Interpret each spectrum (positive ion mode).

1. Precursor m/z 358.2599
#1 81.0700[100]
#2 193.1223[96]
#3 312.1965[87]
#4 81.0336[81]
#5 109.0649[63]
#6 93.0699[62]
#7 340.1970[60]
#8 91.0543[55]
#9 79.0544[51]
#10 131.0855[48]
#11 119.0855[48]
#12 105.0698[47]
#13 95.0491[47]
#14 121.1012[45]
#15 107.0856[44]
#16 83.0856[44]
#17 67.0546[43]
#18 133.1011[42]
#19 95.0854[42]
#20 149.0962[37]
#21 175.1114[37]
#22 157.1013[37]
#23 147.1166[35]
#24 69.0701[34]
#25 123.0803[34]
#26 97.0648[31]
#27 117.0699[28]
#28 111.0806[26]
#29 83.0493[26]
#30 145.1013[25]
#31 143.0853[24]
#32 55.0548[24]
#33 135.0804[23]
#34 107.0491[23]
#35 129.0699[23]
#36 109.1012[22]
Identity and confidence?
C19H36NO5+; most likely C19H32O5 as [M+NH4]+. No structure assigned. tR 5.5 min.

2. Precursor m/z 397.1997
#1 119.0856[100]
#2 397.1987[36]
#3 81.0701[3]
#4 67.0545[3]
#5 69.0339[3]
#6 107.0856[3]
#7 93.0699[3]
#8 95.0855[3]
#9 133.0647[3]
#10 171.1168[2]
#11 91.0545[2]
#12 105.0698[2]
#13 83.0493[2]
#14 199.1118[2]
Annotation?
The ion is C24H29O5+. tR 5.6 min.

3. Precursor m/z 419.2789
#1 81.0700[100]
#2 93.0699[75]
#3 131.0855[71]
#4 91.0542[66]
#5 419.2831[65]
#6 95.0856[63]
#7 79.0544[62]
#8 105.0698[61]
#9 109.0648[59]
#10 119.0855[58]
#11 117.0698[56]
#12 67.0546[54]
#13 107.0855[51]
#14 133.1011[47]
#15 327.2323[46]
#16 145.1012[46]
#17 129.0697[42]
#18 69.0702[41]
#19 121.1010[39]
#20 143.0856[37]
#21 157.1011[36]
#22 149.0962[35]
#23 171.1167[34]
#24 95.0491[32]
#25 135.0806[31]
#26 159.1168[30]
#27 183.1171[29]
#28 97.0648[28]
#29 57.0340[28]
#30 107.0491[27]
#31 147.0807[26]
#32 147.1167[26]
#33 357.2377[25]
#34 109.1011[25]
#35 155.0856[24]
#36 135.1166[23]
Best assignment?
The ion is C25H39O5+. tR 5.6 min.

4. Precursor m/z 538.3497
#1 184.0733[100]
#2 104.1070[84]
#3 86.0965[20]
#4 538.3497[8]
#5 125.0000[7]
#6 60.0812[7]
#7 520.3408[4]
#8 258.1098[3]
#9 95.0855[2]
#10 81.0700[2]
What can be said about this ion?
[M+H]+ of LPC 18:1;O, C26H52NO8P. tR 5.7 min.

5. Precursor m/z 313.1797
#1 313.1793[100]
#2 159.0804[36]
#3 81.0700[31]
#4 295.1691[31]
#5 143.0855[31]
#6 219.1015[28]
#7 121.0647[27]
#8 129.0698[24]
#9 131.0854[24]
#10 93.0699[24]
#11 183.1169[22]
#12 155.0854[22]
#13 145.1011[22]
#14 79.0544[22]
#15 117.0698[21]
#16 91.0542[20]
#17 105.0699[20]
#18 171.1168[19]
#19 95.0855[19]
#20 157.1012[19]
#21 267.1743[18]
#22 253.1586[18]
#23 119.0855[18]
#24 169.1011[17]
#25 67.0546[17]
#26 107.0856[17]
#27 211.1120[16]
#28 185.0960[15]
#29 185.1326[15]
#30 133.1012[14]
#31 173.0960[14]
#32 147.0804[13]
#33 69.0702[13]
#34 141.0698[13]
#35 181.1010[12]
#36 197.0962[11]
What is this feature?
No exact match. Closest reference: prostaglandin J2, CCCCCC(O)C=CC1=C(C=CCCCCC(=O)O)CCC1=O ([M+H-H2O]+ 317.2111), shifted by -4.0313 (-H4). 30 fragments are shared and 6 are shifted. That gives C20H25O3+. The scaffold is a hypothesis. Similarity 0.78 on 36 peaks. tR 5.7 min.

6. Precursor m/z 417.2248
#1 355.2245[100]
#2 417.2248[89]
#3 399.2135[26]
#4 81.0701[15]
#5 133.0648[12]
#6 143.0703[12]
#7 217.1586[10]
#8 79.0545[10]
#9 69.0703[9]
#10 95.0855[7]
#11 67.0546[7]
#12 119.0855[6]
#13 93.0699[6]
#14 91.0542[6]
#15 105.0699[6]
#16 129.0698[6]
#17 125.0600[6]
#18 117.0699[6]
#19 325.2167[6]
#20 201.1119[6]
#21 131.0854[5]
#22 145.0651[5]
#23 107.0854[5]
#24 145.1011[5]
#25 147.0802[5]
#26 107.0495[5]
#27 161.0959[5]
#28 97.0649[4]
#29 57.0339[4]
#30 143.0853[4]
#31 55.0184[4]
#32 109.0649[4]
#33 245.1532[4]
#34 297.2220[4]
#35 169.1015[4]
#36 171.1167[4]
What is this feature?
C22H34NaO6+; most likely C22H34O6 as [M+Na]+. No structure assigned. tR 5.8 min.

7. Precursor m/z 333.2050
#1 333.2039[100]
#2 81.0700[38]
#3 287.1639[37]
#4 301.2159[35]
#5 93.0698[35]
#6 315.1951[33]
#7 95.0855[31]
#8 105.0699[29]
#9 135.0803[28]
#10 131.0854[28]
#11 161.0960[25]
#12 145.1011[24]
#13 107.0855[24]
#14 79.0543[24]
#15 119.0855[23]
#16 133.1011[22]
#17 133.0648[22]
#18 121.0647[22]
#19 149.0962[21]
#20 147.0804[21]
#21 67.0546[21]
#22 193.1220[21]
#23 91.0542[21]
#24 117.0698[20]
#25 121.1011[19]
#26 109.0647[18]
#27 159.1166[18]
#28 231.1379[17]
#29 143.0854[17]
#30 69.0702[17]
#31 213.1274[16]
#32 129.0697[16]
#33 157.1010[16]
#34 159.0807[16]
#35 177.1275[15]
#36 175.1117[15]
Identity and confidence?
Unknown. tR 6.1 min.

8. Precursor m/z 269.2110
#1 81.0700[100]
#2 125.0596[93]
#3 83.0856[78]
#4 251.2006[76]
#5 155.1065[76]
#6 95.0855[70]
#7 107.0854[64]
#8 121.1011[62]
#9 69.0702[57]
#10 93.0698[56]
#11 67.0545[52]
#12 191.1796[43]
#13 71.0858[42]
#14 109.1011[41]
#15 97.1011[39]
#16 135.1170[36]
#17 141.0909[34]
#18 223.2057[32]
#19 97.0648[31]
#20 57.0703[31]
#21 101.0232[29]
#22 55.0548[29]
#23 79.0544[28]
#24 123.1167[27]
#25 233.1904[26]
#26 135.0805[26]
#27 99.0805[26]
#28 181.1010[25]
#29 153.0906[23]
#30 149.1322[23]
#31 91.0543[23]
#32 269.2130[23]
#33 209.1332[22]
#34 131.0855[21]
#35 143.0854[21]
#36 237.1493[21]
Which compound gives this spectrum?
Fragment formulas: 251.2006 C16H27O2+, 125.0596 C7H9O2+, 83.0856 C6H11+, 81.0700 C6H9+. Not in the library, but it fragments like FA 16:1 offset by +13.9793 = +O -H2. (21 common, 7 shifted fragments) Likely C16H28O3, observed as [M+H]+. The link is tentative. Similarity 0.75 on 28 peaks. tR 6.1 min.

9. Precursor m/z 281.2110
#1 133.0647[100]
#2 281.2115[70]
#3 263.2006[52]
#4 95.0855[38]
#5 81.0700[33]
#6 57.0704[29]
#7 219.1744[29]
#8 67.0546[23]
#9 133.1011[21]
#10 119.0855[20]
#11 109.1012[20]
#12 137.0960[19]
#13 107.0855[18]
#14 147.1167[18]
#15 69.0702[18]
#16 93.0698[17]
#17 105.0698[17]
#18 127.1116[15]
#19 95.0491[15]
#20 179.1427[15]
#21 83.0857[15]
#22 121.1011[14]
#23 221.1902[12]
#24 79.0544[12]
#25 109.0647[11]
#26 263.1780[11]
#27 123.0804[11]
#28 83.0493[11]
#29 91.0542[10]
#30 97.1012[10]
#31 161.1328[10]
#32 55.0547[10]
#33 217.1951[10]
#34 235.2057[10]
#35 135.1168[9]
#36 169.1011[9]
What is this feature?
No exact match. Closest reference: Nephrosteranic acid, CCCCCCCCCCCC1OC(=O)C(C)C1C(=O)O ([M+H]+ 299.2217), shifted by -18.0106 (-H2O). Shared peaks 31, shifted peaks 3. Ion formula C17H29O3+. The link is tentative. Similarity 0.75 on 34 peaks. tR 6.1 min.

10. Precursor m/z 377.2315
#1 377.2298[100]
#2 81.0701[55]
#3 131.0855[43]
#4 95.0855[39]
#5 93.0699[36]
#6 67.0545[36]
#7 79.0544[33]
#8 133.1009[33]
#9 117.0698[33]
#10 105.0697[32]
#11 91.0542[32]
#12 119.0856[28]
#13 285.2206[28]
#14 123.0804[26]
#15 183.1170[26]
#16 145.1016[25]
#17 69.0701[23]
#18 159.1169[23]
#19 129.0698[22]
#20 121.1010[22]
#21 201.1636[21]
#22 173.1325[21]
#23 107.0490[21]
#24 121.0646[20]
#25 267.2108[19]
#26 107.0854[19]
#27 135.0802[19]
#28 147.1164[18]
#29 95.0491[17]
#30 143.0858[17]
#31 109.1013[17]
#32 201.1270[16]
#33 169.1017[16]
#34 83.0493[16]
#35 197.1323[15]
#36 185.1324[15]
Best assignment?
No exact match. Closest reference: 7-hydroxy-1,4a-dimethyl-9-oxo-7-propan-2-yl-2,3,4,4b,5,6,10,10a-octahydrophenanthrene-1-carboxylic acid, CC(C)C1(O)C=C2C(=O)CC3C(C)(C(=O)O)CCCC3(C)C2CC1 ([M+H]+ 335.2217), shifted by +42.0106 (+C2H2O). (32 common, 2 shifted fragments) So [M+H]+ of C22H32O5. The link is tentative. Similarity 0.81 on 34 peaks. tR 6.3 min.

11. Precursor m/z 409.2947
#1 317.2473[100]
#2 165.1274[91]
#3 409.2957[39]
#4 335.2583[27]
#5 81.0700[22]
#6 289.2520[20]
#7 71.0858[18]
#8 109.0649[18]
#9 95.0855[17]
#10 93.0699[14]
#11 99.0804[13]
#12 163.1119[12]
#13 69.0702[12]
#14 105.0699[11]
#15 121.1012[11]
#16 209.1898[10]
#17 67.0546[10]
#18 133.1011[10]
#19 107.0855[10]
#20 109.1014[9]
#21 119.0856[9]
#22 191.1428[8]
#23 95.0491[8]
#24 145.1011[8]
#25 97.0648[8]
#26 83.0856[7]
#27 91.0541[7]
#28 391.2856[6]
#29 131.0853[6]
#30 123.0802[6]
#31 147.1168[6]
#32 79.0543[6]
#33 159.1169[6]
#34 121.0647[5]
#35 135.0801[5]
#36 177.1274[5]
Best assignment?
C24H41O5+; most likely C24H40O5 as [M+H]+. No structure assigned. Class: Fatty Acyls. tR 6.3 min.

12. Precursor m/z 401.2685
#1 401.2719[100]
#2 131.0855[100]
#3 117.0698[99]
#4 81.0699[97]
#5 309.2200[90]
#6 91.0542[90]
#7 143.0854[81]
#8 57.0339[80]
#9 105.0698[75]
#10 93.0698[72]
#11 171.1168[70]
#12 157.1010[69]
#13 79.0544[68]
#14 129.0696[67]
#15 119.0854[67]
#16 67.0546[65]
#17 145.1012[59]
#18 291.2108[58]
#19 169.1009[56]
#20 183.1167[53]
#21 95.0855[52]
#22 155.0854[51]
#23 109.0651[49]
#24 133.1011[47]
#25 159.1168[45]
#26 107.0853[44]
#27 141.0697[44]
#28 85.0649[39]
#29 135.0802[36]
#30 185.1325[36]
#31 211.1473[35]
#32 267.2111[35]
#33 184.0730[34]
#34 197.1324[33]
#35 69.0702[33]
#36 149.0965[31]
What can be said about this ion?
Formula only (level 4): ion C25H37O4+; adduct uncertain. tR 6.3 min.

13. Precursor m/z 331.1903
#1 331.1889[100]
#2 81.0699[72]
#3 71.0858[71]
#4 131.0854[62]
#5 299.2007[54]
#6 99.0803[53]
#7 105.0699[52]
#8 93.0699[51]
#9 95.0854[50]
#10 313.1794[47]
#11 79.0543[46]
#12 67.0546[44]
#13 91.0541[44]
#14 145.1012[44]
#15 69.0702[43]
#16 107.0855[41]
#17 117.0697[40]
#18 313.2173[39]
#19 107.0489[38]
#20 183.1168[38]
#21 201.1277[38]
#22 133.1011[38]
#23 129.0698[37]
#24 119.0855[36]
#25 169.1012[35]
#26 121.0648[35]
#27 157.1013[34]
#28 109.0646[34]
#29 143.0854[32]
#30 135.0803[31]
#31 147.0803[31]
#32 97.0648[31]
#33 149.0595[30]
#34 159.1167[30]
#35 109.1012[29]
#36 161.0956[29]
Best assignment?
Assigned ions: 105.0699 C8H9+, 95.0854 C7H11+, 93.0699 C7H9+, 81.0699 C6H9+, 79.0543 C6H7+, 67.0546 C5H7+. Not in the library, but it fragments like 7-hydroxy-1,4a-dimethyl-9-oxo-7-propan-2-yl-2,3,4,4b,5,6,10,10a-octahydrophenanthrene-1-carboxylic acid (CC(C)C1(O)C=C2C(=O)CC3C(C)(C(=O)O)CCCC3(C)C2CC1) offset by -4.0313 = -H4. (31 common, 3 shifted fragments) Ion C20H27O4+, neutral C20H26O4. The scaffold is a hypothesis. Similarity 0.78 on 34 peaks. tR 6.3 min.

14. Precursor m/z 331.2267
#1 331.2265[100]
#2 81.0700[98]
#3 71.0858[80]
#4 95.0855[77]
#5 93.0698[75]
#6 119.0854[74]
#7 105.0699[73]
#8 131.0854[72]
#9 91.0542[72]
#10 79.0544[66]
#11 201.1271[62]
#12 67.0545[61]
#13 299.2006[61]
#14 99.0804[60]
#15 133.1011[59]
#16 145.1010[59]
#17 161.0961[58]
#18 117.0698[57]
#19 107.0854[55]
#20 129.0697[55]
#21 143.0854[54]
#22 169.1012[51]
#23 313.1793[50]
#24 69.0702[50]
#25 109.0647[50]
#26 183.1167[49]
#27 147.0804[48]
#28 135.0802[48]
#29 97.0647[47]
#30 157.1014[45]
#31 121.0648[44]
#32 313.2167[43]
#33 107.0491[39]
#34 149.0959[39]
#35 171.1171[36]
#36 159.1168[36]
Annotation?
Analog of 11-Ketotestosterone (CC12CCC(=O)C=C1CCC1C2C(=O)CC2(C)C(O)CCC12); mass difference +28.0313, +C2H4. (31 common, 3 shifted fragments) Formula C21H30O3, [M+H]+. The link is tentative. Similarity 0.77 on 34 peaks. tR 6.4 min.

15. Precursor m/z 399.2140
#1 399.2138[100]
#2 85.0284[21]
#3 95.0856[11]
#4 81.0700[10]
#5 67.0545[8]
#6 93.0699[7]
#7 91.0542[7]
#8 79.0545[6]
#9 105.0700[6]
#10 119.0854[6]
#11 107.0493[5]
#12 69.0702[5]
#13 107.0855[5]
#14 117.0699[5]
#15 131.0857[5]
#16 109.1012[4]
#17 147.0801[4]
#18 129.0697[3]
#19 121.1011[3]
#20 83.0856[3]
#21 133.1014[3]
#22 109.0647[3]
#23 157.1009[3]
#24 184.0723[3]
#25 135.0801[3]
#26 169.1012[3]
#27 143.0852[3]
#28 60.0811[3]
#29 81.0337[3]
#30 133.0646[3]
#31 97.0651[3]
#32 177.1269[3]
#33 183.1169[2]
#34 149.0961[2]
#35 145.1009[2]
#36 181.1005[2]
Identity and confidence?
C22H32NaO5+; most likely C22H32O5 as [M+Na]+. No structure assigned. tR 6.4 min.

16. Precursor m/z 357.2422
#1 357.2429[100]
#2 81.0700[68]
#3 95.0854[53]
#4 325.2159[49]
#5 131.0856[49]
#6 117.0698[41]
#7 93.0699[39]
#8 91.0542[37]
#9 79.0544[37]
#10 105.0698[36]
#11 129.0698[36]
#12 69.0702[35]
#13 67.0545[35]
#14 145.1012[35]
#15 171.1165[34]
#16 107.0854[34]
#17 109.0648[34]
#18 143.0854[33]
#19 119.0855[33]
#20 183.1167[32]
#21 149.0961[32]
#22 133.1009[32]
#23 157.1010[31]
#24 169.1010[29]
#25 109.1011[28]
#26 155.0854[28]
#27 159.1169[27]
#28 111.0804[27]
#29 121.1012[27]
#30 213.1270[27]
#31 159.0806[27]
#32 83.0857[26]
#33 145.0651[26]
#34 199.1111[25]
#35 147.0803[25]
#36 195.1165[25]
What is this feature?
The ion is C23H33O3+. tR 6.4 min.

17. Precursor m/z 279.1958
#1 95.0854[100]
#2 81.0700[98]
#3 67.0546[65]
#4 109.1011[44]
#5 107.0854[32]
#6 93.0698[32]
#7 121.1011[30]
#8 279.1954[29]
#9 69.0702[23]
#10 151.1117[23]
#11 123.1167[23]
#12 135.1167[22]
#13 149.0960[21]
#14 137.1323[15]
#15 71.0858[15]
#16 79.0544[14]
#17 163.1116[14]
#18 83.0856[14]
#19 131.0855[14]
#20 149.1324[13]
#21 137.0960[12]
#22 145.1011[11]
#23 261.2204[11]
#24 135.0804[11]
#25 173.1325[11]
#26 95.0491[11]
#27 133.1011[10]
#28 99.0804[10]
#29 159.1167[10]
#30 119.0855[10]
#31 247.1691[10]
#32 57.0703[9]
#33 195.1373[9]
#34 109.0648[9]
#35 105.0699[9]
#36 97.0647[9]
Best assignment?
Fragment formulas: 95.0854 C7H11+, 81.0700 C6H9+. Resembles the [M+H-H2O]+ spectrum of FA 17:2;O (m/z 265.2162); the precursor differs by +O -H2. (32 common, 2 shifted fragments) That gives C17H27O3+. Suggests CH2 oxidized to a carbonyl. The link is tentative. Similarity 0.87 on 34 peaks. tR 6.4 min.

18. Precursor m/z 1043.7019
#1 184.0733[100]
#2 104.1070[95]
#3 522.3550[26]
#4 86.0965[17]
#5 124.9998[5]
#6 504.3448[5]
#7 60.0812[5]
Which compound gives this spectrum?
The ion is C52H105N2O14P2+. Class: Glycerophospholipids. tR 6.4 min.

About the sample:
Source given for the study: environmental samples
Mass spectrometer: Q Exactive
Method: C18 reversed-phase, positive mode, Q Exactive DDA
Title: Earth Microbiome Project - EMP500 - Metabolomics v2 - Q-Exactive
